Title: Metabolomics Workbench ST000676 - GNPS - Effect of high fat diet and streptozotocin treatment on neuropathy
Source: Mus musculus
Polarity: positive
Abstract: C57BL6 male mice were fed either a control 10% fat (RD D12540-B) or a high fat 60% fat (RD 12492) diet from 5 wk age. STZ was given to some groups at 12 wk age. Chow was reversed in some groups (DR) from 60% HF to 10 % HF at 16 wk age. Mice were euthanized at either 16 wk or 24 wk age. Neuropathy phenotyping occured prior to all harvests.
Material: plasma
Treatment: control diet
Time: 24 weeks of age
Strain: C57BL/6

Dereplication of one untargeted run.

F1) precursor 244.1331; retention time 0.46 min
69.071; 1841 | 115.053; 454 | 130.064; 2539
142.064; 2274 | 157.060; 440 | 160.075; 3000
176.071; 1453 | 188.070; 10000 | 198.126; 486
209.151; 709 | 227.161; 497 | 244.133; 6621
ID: C15H18NO2+; most likely C15H17NO2 as [M+H]+. No structure assigned.
Candidates for C15H17NO2 [M+H]+, with the chance of each: Monaprenylindole A, CC(C)=CCc1ccc2c(CC(=O)O)c[nH]c2c1, p=0.10; CC(C)=CCOC(=O)Cc1c[nH]c2ccccc12 (in silico), p=0.06; other, p=0.84
Annotated peaks: m/z 130.064 C9H8N+ loss of C6H10O2; m/z 142.064 C10H8N+ loss of C5H10O2; m/z 160.075 C10H10NO+ loss of C5H8O; m/z 176.071 C10H10NO2+ loss of C5H8; m/z 188.070 C11H10NO2+ loss of C4H8; m/z 198.126 C14H16N+ loss of CH2O2; m/z 244.133 precursor

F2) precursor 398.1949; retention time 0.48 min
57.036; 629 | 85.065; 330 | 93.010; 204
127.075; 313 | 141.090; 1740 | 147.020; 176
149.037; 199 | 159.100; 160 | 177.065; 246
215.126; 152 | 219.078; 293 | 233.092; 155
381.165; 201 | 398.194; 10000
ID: Ion formula C21H29NNaO5+; adduct and structure open. This ion alone may not settle the call.
Annotated peaks: m/z 85.065 C5H9O+; m/z 127.075 C7H11O2+; m/z 141.090 C8H13O2+; m/z 219.078 C14H12NaO+ loss of C7H17NO4; m/z 381.165 C21H26NaO5+ loss of NH3; m/z 398.194 precursor

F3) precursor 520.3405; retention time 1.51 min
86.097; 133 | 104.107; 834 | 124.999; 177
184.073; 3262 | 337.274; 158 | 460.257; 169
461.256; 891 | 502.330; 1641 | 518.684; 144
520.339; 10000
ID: Ion formula C26H51NO7P+; adduct and structure open.
Annotated peaks: m/z 86.097 C5H12N+; m/z 104.107 C5H14NO+; m/z 124.999 C2H6O4P+; m/z 184.073 C5H15NO4P+; m/z 337.274 C21H37O3+ loss of C5H14NO4P; m/z 502.330 C26H49NO6P+ loss of H2O; m/z 520.339 precursor

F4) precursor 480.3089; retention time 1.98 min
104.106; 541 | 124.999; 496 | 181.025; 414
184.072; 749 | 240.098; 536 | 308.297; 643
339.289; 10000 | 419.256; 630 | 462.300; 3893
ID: Ion formula C23H47NO7P+; adduct and structure open.
Annotated peaks: m/z 104.106 C5H14NO+; m/z 124.999 C2H6O4P+; m/z 181.025 C5H10O5P+; m/z 240.098 C8H19NO5P+; m/z 339.289 C21H39O3+ loss of C2H8NO4P; m/z 419.256 C21H40O6P+ loss of C2H7NO; m/z 462.300 C23H45NO6P+ loss of H2O

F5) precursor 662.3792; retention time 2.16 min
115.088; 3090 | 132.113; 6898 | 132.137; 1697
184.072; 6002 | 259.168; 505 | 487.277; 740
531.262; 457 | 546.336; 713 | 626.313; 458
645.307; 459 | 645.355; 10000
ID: PC 28:8, C36H56NO8P, [M+H]+; phosphatidylcholine by its class-specific fragments. Only the total of carbons and double bonds is known.
Annotated peaks: m/z 184.072 C9H12O4+•; m/z 259.168 C17H23O2+; m/z 531.262 C33H40O4P+ loss of C3H17NO4; m/z 546.336 C31H49NO5P+ loss of C5H8O3; m/z 645.355 C36H54O8P+ loss of NH3

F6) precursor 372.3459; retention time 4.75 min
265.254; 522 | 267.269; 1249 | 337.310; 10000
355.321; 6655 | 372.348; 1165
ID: C22H46NO3+; most likely C22H42O3 as [M+NH4]+. No structure assigned.
Annotated peaks: m/z 267.269 C18H35O+ loss of C4H11NO2; m/z 337.310 C22H41O2+ loss of H2O + NH3; m/z 355.321 C22H43O3+ loss of NH3; m/z 372.348 precursor

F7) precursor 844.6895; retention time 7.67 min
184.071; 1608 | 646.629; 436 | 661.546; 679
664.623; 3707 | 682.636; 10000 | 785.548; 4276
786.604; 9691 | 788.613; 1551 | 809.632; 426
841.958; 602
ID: C48H94NO10+; most likely C48H93NO10 as [M+H]+. No structure assigned.
Annotated peaks: m/z 646.629 C46H80N+ loss of C2H14O10; m/z 664.623 C42H82NO4+ loss of C6H12O6; m/z 682.636 C42H84NO5+ loss of C6H10O5; m/z 786.604 C44H84NO10+ loss of C4H10

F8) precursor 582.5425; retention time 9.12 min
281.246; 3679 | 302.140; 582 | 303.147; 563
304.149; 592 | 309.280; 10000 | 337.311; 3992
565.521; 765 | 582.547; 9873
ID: C36H72NO4+; most likely C36H68O4 as [M+NH4]+. No structure assigned.
Annotated peaks: m/z 281.246 C18H33O2+; m/z 309.280 C20H37O2+; m/z 337.311 C22H41O2+; m/z 565.521 C36H69O4+ loss of NH3; m/z 582.547 precursor

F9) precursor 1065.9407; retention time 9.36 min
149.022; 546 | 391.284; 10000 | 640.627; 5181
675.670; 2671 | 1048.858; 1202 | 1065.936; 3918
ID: Unknown.

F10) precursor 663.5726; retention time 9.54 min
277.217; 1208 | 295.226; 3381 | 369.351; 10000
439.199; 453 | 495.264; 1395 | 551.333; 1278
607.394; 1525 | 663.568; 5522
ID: C45H75O3+; most likely C45H74O3 as [M+H]+. No structure assigned.
Annotated peaks: m/z 277.217 C18H29O2+; m/z 295.226 C18H31O3+; m/z 369.351 C27H45+; m/z 663.568 precursor

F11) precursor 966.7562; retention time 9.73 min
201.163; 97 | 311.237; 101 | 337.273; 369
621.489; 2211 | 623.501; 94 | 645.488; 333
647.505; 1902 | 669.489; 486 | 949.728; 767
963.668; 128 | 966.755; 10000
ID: Ion formula C63H100NO6+; adduct and structure open.
Annotated peaks: m/z 201.163 C15H21+; m/z 311.237 C22H31O+; m/z 337.273 C21H37O3+; m/z 621.489 C41H65O4+; m/z 623.501 C41H67O4+; m/z 645.488 C43H65O4+; m/z 669.489 C45H65O4+; m/z 949.728 C63H97O6+ loss of NH3; m/z 966.755 precursor
